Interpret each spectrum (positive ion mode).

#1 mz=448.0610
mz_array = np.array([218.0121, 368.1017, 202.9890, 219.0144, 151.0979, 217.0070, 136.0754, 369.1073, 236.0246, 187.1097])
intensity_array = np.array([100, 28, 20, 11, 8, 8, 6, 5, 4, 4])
annotation = ["C7H8NO5S+", "", "C7H4N2NaO2S+", "", "", "", "C8H10NO+", "", "", ""]
Annotation: C17H19N3NaO6S2+; most likely C17H19N3O6S2 as [M+Na]+. No structure assigned. Class: Benzimidazoles. RT = 3.0 min

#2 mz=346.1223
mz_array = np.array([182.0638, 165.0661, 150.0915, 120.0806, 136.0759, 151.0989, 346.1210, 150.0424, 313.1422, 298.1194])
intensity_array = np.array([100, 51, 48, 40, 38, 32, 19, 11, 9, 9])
annotation = ["C9H12NOS+", "C8H9N2O2+", "C9H12NO+", "C8H10N+", "C8H10NO+", "", "precursor", "C7H6N2O2+•", "", "C16H16N3O3+ (CH4S lost)"]
Annotation: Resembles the [M+H]+ spectrum of Ufiprazole (COc1ccc2nc(SCc3ncc(C)c(OC)c3C)[nH]c2c1, m/z 330.1271); the precursor differs by +O. Ion C17H20N3O3S+, neutral C17H19N3O3S. The link is tentative. RT = 3.1 min

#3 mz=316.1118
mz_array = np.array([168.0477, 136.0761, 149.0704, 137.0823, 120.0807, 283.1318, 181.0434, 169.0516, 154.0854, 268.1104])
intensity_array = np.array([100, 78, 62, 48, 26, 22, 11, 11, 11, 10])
annotation = ["C8H10NOS+ from *SCc1ncc(C)c(O)c1C", "C8H10NO+ from *Cc1ncc(C)c(O)c1C", "C8H9N2O+ from *c1nc2cc(OC)ccc2[nH]1", "", "", "C16H17N3O2+•", "C8H9N2OS+ from *Sc1nc2cc(OC)ccc2[nH]1", "", "", ""]
Annotation: C16H17N3O2S, seen as [M+H]+. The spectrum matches Omeprazole 4-desmethylthioether, COc1ccc2[nH]c(SCc3ncc(C)c(O)c3C)nc2c1 (MSI level 2). (Organoheterocyclic compounds / Benzimidazoles). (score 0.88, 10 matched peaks). RT = 3.1 min

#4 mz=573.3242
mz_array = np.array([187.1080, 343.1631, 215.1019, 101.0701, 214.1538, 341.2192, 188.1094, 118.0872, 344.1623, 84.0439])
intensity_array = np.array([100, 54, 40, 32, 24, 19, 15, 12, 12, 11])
annotation = ["C8H15N2O3+", "C16H25NO7+•", "C9H15N2O4+", "C4H9N2O+", "", "C16H29N4O4+", "", "C5H12NO2+", "", "C4H6NO+"]
Annotation: C25H45N6O9+; most likely C25H44N6O9 as [M+H]+. No structure assigned. Class: Carboxylic acids and derivatives. RT = 3.2 min.
Chance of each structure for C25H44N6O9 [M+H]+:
- CC(C)CC(NC(=O)C(CCC(N)=O)NC(=O)C(NC(=O)C(N)CC(=O)O)C(C)C)C(=O)NC(C(=O)O)C(C)C (in silico) 0.07
- CCC(C)C(NC(=O)C(CCC(N)=O)NC(=O)C(NC(=O)C(N)CC(=O)O)C(C)C)C(=O)NC(C(=O)O)C(C)C (in silico) 0.04
- not listed 0.89

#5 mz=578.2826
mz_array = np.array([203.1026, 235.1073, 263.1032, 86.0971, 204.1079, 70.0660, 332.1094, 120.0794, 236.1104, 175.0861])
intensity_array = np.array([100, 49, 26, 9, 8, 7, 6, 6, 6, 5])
annotation = ["C8H15N2O4+", "C12H15N2O3+", "C13H15N2O4+", "C5H12N+", "", "C4H8N+", "C12H18N3O8+", "", "", "C10H11N2O+"]
Annotation: C27H40N5O9+; most likely C27H39N5O9 as [M+H]+. No structure assigned. Class: Polypeptides. RT = 3.2 min.
Chance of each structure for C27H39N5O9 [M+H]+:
- CC(C)CC(NC(=O)C(Cc1ccccc1)NC(=O)C(N)CC(=O)O)C(=O)N1CCCC1C(=O)NC(CO)C(=O)O (in silico) 0.11
- CCC(C)C(NC(=O)C(Cc1ccccc1)NC(=O)C(N)CC(=O)O)C(=O)N1CCCC1C(=O)NC(CO)C(=O)O (in silico) 0.07
- not listed 0.82

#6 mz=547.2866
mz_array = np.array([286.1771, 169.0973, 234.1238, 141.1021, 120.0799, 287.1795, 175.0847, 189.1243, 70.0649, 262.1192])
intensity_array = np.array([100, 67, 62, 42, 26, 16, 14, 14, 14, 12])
annotation = ["C13H24N3O4+", "C8H13N2O2+", "C12H16N3O2+", "C7H13N2O+", "C8H10N+", "", "", "C8H17N2O3+", "C4H8N+", "C13H16N3O3+"]
Annotation: C26H39N6O7+; most likely C26H38N6O7 as [M+H]+. No structure assigned. Class: Polypeptides. RT = 3.3 min.
Chance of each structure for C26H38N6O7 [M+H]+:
- CC(NC(=O)C1CCCN1C(=O)C(Cc1ccccc1)NC(=O)C(N)CC(N)=O)C(=O)NC(C(=O)O)C(C)C (in silico) 0.23
- not listed 0.77

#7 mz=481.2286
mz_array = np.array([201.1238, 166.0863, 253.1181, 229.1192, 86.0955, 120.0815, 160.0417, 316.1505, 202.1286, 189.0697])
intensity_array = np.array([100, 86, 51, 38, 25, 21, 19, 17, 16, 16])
annotation = ["C9H17N2O3+", "C9H12NO2+", "C12H17N2O4+", "C10H17N2O4+", "C5H12N+", "C8H10N+", "", "C13H22N3O6+", "", "C15H9+"]
Annotation: The ion is C22H33N4O8+. Class: Polypeptides. Possibly formed in the source. RT = 3.3 min

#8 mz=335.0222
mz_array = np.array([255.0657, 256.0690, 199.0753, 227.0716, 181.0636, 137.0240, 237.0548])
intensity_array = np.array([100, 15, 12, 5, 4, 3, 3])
annotation = ["C15H11O4+ (SO3 lost)", "", "C13H11O2+", "", "", "", ""]
Annotation: C15H11O7S+; most likely C15H10O7S as [M+H]+. No structure assigned. Class: Isoflavonoids. RT = 3.4 min.
Chance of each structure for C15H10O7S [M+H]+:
- [3-(4-hydroxyphenyl)-4-oxochromen-7-yl] hydrogen sulfate, O=c1c(-c2ccc(O)cc2)coc2cc(OS(=O)(=O)O)ccc12 0.19
- Daidzein 4'-sulfate, O=c1c(-c2ccc(OS(=O)(=O)O)cc2)coc2cc(O)ccc12 0.12
- not listed 0.69

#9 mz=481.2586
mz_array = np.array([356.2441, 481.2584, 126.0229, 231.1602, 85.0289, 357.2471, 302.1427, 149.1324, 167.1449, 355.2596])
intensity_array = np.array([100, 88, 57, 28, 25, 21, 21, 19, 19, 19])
annotation = ["C19H34NO5+", "precursor", "C2H8NO3S+", "", "C4H5O2+", "", "C14H24NO4S+", "C11H17+", "", "C19H35N2O4+"]
Annotation: C21H41N2O8S+; most likely C21H40N2O8S as [M+H]+. No structure assigned. Class: Fatty Acyls. RT = 3.6 min.
Chance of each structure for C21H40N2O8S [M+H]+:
- C[N+](C)(C)CC(CC(=O)[O-])OC(=O)CCCCCCCCCCC(=O)NCCS(=O)(=O)O (in silico) 0.22
- not listed 0.78

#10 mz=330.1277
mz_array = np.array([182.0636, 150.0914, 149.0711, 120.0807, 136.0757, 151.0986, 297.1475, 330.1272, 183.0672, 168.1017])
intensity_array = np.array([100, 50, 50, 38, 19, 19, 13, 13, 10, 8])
annotation = ["C9H12NOS+ from *SCc1ncc(C)c(OC)c1C", "C9H12NO+ from *Cc1ncc(C)c(OC)c1C", "C8H9N2O+ from *c1nc2ccc(OC)cc2[nH]1", "C8H10N+", "C8H10NO+ from *c1ncc(C)c(OC)c1C", "C9H13NO+•", "C17H19N3O2+•", "precursor", "", "C9H14NO2+"]
Annotation: Neutral formula C17H19N3O2S ([M+H]+); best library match Ufiprazole, SMILES COc1ccc2nc(SCc3ncc(C)c(OC)c3C)[nH]c2c1. Belongs to Organoheterocyclic compounds > Benzimidazoles. RT = 3.7 min

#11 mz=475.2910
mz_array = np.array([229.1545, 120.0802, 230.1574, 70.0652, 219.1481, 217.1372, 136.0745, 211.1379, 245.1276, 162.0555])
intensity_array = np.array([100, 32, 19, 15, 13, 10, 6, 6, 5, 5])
annotation = ["C11H21N2O3+", "C8H10N+", "", "C4H8N+", "", "", "", "", "C14H17N2O2+", "C9H8NO2+"]
Annotation: The ion is C25H39N4O5+. RT = 3.7 min

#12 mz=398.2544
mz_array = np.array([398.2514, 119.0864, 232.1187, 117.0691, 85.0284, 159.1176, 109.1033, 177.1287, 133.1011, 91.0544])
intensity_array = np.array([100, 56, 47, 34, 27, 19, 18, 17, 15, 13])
annotation = ["precursor", "C9H11+", "C10H18NO5+", "C9H9+", "C4H5O2+", "C12H15+", "", "", "C10H13+", "C7H7+"]
Annotation: [M+H]+ of CAR 14:3;O2, C21H35NO6 (rule-based lipid annotation). RT = 3.8 min

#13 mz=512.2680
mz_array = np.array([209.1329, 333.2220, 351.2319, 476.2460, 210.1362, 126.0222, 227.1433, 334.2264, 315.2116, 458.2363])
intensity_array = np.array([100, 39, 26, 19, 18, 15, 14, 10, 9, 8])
annotation = ["C16H17+", "C24H29O+", "C24H31O2+", "C26H38NO5S+ (2 H2O lost)", "", "C2H8NO3S+", "C16H19O+", "", "", ""]
Annotation: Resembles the [M+H-H2O]+ spectrum of Taurocholic acid (CC(CCC(=O)NCCS(=O)(=O)O)C1CCC2C3C(O)CC4CC(O)CCC4(C)C3CC(O)C12C, m/z 498.2884); the precursor differs by +O -H2. That gives C26H42NO7S+. The link is tentative. RT = 3.9 min

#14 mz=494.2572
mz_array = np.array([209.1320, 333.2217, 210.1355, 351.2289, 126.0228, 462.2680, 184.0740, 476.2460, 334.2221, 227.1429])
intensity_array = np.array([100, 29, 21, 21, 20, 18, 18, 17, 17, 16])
annotation = ["C16H17+", "C24H29O+", "", "", "C2H8NO3S+", "", "C9H12O4+•", "C26H38NO5S+ (H2O lost)", "C16H32NO6+", "C16H19O+"]
Annotation: The ion is C26H40NO6S+. Class: Steroids and steroid derivatives. RT = 4.0 min

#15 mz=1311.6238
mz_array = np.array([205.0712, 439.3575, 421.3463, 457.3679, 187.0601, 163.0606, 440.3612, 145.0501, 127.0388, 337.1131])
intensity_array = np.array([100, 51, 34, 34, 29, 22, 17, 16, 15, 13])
annotation = ["C8H13O6+", "C30H47O2+", "C30H45O+", "C30H49O3+", "C8H11O5+", "C6H11O5+", "", "C6H9O4+", "C6H7O3+", "C13H21O10+"]
Annotation: The ion is C61H99O30+. Class: Organooxygen compounds. RT = 4.0 min

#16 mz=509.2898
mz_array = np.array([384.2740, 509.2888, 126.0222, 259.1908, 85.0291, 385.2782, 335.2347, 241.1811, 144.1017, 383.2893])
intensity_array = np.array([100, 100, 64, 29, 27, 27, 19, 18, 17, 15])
annotation = ["C21H38NO5+", "precursor", "C2H8NO3S+", "C14H27O4+", "C4H5O2+", "", "", "", "C7H14NO2+", "C21H39N2O4+"]
Annotation: C23H45N2O8S+; most likely C23H44N2O8S as [M+H]+. No structure assigned. Class: Fatty Acyls. RT = 4.1 min.
Chance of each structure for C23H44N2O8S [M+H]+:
- C[N+](C)(C)CC(CC(=O)[O-])OC(=O)CCCCCCCCCCCCC(=O)NCCS(=O)(=O)O (in silico) 0.21
- not listed 0.79

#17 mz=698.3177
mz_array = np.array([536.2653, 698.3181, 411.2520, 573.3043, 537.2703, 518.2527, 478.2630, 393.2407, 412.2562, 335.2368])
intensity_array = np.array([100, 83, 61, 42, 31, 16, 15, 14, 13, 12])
annotation = ["C26H43NNaO7S+", "precursor", "C24H36NaO4+", "C30H46NaO9+", "", "", "", "C24H34NaO3+", "", ""]
Annotation: C32H53NNaO12S+; most likely C32H53NO12S as [M+Na]+. No structure assigned. Class: Steroids and steroid derivatives. RT = 4.1 min

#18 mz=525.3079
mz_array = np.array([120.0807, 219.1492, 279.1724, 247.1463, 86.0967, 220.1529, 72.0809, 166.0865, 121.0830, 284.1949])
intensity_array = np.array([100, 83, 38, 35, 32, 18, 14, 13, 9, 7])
annotation = ["C8H10N+", "C13H19N2O+", "C18H21N3+•", "", "C5H12N+", "", "C4H10N+", "C9H12NO2+", "", ""]
Annotation: C29H41N4O5+; most likely C29H40N4O5 as [M+H]+. No structure assigned. Class: Polypeptides. RT = 4.2 min.
Chance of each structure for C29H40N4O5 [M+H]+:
- CC(C)CC(NC(=O)C(NC(=O)C(N)Cc1ccccc1)C(C)C)C(=O)NC(Cc1ccccc1)C(=O)O (in silico) 0.18
- CCC(C)C(NC(=O)C(NC(=O)C(N)Cc1ccccc1)C(C)C)C(=O)NC(Cc1ccccc1)C(=O)O (in silico) 0.05
- not listed 0.77

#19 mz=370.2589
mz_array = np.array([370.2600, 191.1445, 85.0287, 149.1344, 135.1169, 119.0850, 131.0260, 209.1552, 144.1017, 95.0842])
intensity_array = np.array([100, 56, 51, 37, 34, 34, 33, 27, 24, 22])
annotation = ["precursor", "", "C4H5O2+", "", "C10H15+", "C9H11+", "", "", "C7H14NO2+", ""]
Annotation: CAR 13:2;O, C20H35NO5, [M+H]+; acylcarnitine by its class-specific fragments. The places of the oxygens and of any double bond are not determined. RT = 4.2 min

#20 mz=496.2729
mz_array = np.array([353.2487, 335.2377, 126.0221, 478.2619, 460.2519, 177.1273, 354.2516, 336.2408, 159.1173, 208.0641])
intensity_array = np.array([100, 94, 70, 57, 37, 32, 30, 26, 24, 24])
annotation = ["C24H33O2+", "C24H31O+", "C2H8NO3S+", "C26H40NO5S+ (H2O lost)", "C26H38NO4S+ (2 H2O lost)", "C12H17O+", "", "", "C12H15+", "C7H14NO4S+"]
Annotation: C26H42NO6S+; most likely C26H41NO6S as [M+H]+. No structure assigned. Class: Steroids and steroid derivatives. RT = 4.2 min.
Chance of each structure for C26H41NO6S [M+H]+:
- CC(CCC(=O)NCCS(=O)(=O)O)C1CCC2C3CCC4CC(=O)CCC4(C)C3=CC(O)C12C (in silico) 0.12
- CC(CCC(=O)NCCS(=O)(=O)O)C1CCC2C3CC(O)C4=CC(=O)CCC4(C)C3CCC12C (in silico) 0.04
- not listed 0.84

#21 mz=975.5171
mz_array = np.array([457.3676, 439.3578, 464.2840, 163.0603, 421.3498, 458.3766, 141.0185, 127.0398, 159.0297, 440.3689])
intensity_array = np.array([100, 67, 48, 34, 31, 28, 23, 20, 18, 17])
annotation = ["C30H49O3+", "C30H47O2+", "", "C6H11O5+", "", "C30H50O3+•", "C6H5O4+", "C6H7O3+", "C6H7O5+", ""]
Annotation: C48H79O20+; most likely C48H78O20 as [M+H]+. No structure assigned. RT = 4.3 min

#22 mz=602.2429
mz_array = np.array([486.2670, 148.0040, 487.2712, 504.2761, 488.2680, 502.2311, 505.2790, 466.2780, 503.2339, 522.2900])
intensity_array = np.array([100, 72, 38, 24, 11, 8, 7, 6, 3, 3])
annotation = ["", "C2H7NNaO3S+", "", "C26H43NNaO5S+ (H2O4S lost)", "C24H42NO7S+", "", "", "", "", ""]
Annotation: taurodeoxycholic acid 3-sulfate, CC(CCC(=O)NCCS(=O)(=O)O)C1CCC2C3CCC4CC(OS(=O)(=O)O)CCC4(C)C3CC(O)C12C or a close isomer (C26H45NO9S2, [M+Na]+). Class: Steroids and steroid derivatives. RT = 4.3 min.
Chance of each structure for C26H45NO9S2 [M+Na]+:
- taurodeoxycholic acid 3-sulfate, CC(CCC(=O)NCCS(=O)(=O)O)C1CCC2C3CCC4CC(OS(=O)(=O)O)CCC4(C)C3CC(O)C12C 0.35
- Taurochenodeoxycholic acid 3-sulfate, CC(CCC(=O)NCCS(=O)(=O)O)C1CCC2C3C(O)CC4CC(OS(=O)(=O)O)CCC4(C)C3CCC12C 0.08
- Taurochenodeoxycholic acid 7-sulfate, CC(CCC(=O)NCCS(=O)(=O)O)C1CCC2C3C(OS(=O)(=O)O)CC4CC(O)CCC4(C)C3CCC12C 0.05
- not listed 0.52

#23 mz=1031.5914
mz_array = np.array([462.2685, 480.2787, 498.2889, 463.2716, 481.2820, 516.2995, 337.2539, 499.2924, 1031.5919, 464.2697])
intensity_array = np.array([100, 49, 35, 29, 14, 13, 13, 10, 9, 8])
annotation = ["", "", "C26H44NO6S+", "", "", "C26H46NO7S+", "", "", "precursor", ""]
Annotation: The ion is C52H91N2O14S2+. Class: Steroids and steroid derivatives. RT = 4.4 min

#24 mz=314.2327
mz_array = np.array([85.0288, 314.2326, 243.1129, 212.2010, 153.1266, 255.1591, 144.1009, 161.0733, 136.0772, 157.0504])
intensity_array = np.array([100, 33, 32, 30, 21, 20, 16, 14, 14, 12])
annotation = ["C4H5O2+", "precursor", "", "C13H26NO+", "C10H17O+", "C14H23O4+ (C3H9N lost)", "", "", "", "C7H9O4+"]
Annotation: CAR 10:1, C17H31NO4, [M+H]+; acylcarnitine by its class-specific fragments. RT = 4.5 min

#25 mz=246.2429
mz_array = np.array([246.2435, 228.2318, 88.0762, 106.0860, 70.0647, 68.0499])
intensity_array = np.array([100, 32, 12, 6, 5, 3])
annotation = ["precursor", "C14H30NO+ (H2O lost)", "", "", "", ""]
Annotation: The ion is C14H32NO2+. RT = 4.5 min

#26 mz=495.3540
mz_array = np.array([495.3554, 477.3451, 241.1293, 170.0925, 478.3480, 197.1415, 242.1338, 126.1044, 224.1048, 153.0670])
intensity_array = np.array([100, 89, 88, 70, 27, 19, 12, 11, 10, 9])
annotation = ["precursor", "C26H45N4O4+ (H2O lost)", "C10H17N4O3+", "C7H12N3O2+", "", "", "", "", "", ""]
Annotation: C26H47N4O5+; most likely C26H46N4O5 as [M+H]+. No structure assigned. RT = 4.7 min.
Chance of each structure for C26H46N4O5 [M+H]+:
- CCCCCCCCCCCCCC(O)CC(=O)NCCC(=O)NC(Cc1cncn1C)C(=O)O (in silico) 0.06
- Cn1cncc1CC(NC(=O)CCNC(=O)CCCCCCCCCCCCCCCO)C(=O)O (in silico) 0.04
- not listed 0.90

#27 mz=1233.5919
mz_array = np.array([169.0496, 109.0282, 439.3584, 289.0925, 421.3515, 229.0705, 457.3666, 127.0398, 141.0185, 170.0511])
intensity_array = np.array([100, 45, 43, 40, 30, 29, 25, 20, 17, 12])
annotation = ["C8H9O4+", "C6H5O2+", "C30H47O2+", "C12H17O8+", "C23H49O6+", "C10H13O6+", "C30H49O3+", "C6H7O3+", "C6H5O4+", ""]
Annotation: The ion is C59H93O27+. Class: Organooxygen compounds. RT = 4.8 min

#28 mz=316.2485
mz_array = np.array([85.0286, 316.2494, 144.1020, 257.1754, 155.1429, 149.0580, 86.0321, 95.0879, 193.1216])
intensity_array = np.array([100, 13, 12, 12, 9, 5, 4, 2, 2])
annotation = ["C4H5O2+", "precursor", "C7H14NO2+", "C14H25O4+ (C3H9N lost)", "C10H19O+", "", "", "", ""]
Annotation: Fragments are those of a acylcarnitine. Mass fits CAR 10:0, C17H33NO4, as [M+H]+. The spectrum gives chain length, not branching or attachment site. RT = 4.9 min

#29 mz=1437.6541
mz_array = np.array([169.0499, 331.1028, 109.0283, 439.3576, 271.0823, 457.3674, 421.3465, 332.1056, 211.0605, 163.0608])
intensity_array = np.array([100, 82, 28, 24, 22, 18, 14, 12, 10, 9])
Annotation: Formula C67H104O33, ion [M+H]+. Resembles soyasaponin Ab (CC(=O)OCC1OC(OC2C(O)COC(OC3C(O)C(C)(C)CC4C5=CCC6C7(C)CCC(OC8OC(C(=O)O)C(O)C(O)C8OC8OC(CO)C(O)C(O)C8OC8OC(CO)C(O)C(O)C8O)C(C)(CO)C7CCC6(C)C5(C)CCC43C)C2O)C(OC(C)=O)C(OC(C)=O)C1OC(C)=O) but not peak for peak; possibly an isomer. RT = 4.9 min

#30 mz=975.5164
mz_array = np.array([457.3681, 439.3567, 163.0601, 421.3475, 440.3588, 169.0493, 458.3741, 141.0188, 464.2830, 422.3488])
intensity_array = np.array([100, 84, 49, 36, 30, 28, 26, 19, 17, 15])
annotation = ["C30H49O3+", "C30H47O2+", "C6H11O5+", "C30H45O+", "", "C8H9O4+", "", "C6H5O4+", "", ""]
Annotation: C48H79O20+; most likely C48H78O20 as [M+H]+. No structure assigned. RT = 4.9 min

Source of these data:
Source: Acinonyx jubatus
MS platform: maXis
Study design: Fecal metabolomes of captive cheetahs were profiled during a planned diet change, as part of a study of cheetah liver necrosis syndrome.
Run details: extract: 50% methanol; method: C18 UHPLC, maXis Q-TOF, positive mode; material: feces; treatment: beef-only diet
Data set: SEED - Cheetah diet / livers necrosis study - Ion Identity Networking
